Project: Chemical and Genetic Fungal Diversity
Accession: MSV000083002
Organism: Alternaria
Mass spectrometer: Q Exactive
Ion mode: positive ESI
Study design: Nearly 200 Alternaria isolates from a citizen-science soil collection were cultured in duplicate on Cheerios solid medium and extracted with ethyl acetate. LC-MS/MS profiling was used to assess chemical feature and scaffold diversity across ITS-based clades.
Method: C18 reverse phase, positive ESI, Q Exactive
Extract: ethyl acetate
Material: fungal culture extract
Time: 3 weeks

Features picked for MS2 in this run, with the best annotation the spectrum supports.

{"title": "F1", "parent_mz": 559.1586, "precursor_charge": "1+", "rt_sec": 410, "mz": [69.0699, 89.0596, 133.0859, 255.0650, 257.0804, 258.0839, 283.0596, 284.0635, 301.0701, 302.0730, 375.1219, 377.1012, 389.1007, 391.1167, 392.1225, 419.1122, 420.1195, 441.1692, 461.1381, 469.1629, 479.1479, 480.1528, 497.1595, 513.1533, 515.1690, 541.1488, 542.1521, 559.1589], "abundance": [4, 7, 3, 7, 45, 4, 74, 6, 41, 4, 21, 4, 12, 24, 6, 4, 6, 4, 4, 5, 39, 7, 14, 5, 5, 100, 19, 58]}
Ion formula C31H27O10+; adduct and structure open. (p = 0.98).
Peak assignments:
69.0699 C5H9+
89.0596 C4H9O2+
255.0650 C15H11O4+
257.0804 C15H13O4+
283.0596 C16H11O5+
301.0701 C16H13O6+
375.1219 C23H19O5+
377.1012 C22H17O6+
389.1007 C23H17O6+
391.1167 C23H19O6+
419.1122 C24H19O7+
469.1629 C29H25O6+ (loss of C2H2O4)
479.1479 C30H23O6+ (loss of CH4O4)
497.1595 C30H25O7+ (loss of CH2O3)
513.1533 C30H25O8+ (loss of CH2O2)
515.1690 C30H27O8+ (loss of CO2)
541.1488 C31H25O9+ (loss of H2O)
559.1589 C31H27O10+ (precursor)

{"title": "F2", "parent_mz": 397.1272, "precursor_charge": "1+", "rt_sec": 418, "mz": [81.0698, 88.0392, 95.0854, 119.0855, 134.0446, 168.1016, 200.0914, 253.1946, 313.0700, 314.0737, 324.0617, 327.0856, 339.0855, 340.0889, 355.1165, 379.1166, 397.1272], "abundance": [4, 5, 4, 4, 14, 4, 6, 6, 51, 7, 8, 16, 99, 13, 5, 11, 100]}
C22H21O7+; most likely C22H20O7 as [M+H]+. No structure assigned. (p = 0.99).
Peak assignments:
95.0854 C7H11+
313.0700 C17H13O6+ (loss of C5H8O)
327.0856 C18H15O6+ (loss of C4H6O)
339.0855 C19H15O6+ (loss of C3H6O)
355.1165 C20H19O6+ (loss of C2H2O)
379.1166 C22H19O6+ (loss of H2O)
397.1272 C22H21O7+ (precursor)

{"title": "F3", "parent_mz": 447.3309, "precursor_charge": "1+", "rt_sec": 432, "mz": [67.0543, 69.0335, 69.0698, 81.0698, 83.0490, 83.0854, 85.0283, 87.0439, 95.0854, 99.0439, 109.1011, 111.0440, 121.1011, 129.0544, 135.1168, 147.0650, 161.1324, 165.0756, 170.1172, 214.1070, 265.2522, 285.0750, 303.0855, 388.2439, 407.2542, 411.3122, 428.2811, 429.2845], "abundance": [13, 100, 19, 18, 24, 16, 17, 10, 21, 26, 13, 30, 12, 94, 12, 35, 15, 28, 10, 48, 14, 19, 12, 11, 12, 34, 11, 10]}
C24H47O7+; most likely C24H46O7 as [M+H]+. No structure assigned. (p = 0.95).
Peak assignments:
67.0543 C5H7+
69.0335 C4H5O+
69.0698 C5H9+
81.0698 C6H9+
83.0490 C5H7O+
83.0854 C6H11+
85.0283 C4H5O2+
87.0439 C4H7O2+
95.0854 C7H11+
99.0439 C5H7O2+
109.1011 C8H13+
111.0440 C6H7O2+
129.0544 C6H9O3+
135.1168 C10H15+
147.0650 C6H11O4+
161.1324 C12H17+
165.0756 C6H13O5+
265.2522 C18H33O+

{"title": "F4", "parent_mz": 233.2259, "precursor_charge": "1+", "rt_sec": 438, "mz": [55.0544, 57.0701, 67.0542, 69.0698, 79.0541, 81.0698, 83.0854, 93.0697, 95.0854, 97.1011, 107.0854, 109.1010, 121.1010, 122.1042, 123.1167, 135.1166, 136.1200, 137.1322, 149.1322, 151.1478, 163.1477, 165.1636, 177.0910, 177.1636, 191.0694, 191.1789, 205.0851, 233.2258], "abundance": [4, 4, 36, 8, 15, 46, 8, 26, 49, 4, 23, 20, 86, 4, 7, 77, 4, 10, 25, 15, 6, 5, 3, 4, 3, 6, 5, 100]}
Ion formula C17H29+; adduct and structure open. (p = 1.00).
Peak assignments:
55.0544 C4H7+
57.0701 C4H9+
67.0542 C5H7+
69.0698 C5H9+
79.0541 C6H7+
81.0698 C6H9+
83.0854 C6H11+
93.0697 C7H9+
95.0854 C7H11+
97.1011 C7H13+
107.0854 C8H11+
109.1010 C8H13+
123.1167 C9H15+
135.1166 C10H15+ (loss of C7H14)
137.1322 C10H17+ (loss of C7H12)
149.1322 C11H17+ (loss of C6H12)
151.1478 C11H19+ (loss of C6H10)
163.1477 C12H19+ (loss of C5H10)
165.1636 C12H21+ (loss of C5H8)
177.1636 C13H21+ (loss of C4H8)
191.1789 C14H23+ (loss of C3H6)
233.2258 C17H29+ (precursor)

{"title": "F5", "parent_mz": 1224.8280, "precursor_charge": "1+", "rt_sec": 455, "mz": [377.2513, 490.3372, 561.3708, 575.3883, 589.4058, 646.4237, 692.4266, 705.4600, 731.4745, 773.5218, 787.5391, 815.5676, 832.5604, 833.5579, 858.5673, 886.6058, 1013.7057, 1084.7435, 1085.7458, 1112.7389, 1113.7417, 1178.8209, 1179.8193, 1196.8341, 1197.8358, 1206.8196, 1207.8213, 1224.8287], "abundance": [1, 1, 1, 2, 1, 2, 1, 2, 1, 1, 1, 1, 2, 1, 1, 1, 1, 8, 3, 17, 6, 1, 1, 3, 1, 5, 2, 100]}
C62H111N11NaO12+; most likely C62H111N11O12 as [M+Na]+. No structure assigned. (p = 1.00).
Peak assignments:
1084.7435 C54H99N11NaO10+
1178.8209 C61H109N11NaO10+ (loss of CH2O2)
1196.8341 C61H111N11NaO11+ (loss of CO)
1206.8196 C62H109N11NaO11+ (loss of H2O)
1224.8287 C62H111N11NaO12+ (precursor)
Ranked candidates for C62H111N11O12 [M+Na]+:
CC=CCC(C)C(O)C1C(=O)NC(CC)C(=O)N(C)CC(=O)N(C)C(CC(C)C)C(=O)NC(C(C)C)C(=O)N(C)C(CC(C)C)C(=O)NC(C)C(=O)N(C)CC(=O)N(C)C(CC(C)C)C(=O)N(C)C(CC(C)C)C(=O)N(C)C(C(C)C)C(=O)N1C (0.08)
CC=CCC(C)C(O)C1C(=O)NC(CC)C(=O)N(C)CC(=O)N(C)C(C)C(=O)NC(C(C)C)C(=O)N(C)C(CC(C)C)C(=O)NC(CC(C)C)C(=O)NC(C)C(=O)N(C)C(CC(C)C)C(=O)N(C)C(CC(C)C)C(=O)N(C)C(C(C)C)C(=O)N1C (0.05)
CC=CCC(C)C(O)C1C(=O)NC(CC)C(=O)N(C)CC(=O)N(C)C(C(C)CC)C(=O)NC(C(C)C)C(=O)N(C)C(CC(C)C)C(=O)NC(C)C(=O)NC(C)C(=O)N(C)C(CC(C)C)C(=O)N(C)C(CC(C)C)C(=O)N(C)C(C(C)C)C(=O)N1C (0.05)
CC=CCC(C)C(O)C1C(=O)NC(CC)C(=O)N(C)CC(=O)N(CC)C(C(C)C)C(=O)NC(C(C)C)C(=O)N(C)C(CC(C)C)C(=O)NC(C)C(=O)NC(C)C(=O)N(C)C(CC(C)C)C(=O)N(C)C(CC(C)C)C(=O)N(C)C(C(C)C)C(=O)N1C (0.05)
something else (0.77)
